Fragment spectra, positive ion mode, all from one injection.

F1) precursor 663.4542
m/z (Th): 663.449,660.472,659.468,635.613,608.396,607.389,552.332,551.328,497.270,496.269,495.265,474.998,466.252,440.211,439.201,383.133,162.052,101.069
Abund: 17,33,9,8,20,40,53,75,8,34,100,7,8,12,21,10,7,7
annotation: C42H64O4P+ precursor,-,-,-,-,C38H56O4P+,-,C34H48O4P+,-,-,C30H40O4P+,-,-,-,C26H32O4P+,-,-,-
Result: Level 3: C42H63O4P | [M+H]+ | Tris(2,4-di-tert-butylphenyl)phosphate or isomer | CC(C)(C)c1ccc(OP(=O)(Oc2ccc(C(C)(C)C)cc2C(C)(C)C)Oc2ccc(C(C)(C)C)cc2C(C)(C)C)c(C(C)(C)C)c1. Elutes at 574 s.

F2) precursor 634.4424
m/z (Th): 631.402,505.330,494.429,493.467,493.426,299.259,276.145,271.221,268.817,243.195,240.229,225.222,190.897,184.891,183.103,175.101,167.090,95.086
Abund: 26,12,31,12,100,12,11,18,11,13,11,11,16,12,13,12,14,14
annotation: -,C26H50O7P+,-,-,C31H57O4+,-,-,-,-,C14H27O3+,-,C15H29O+,-,-,-,-,C6H15O5+,C7H11+
Result: Lipid: PE 28:1 (C33H64NO8P, [M+H]+). Elutes at 597 s.

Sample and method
Species named by the depositors: Homo sapiens
Acquired on: maXis
Preparation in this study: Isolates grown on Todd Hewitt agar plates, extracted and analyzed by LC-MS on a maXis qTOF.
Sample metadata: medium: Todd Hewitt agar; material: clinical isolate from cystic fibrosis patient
Dataset: CF Strains Todd Hewitt Agar
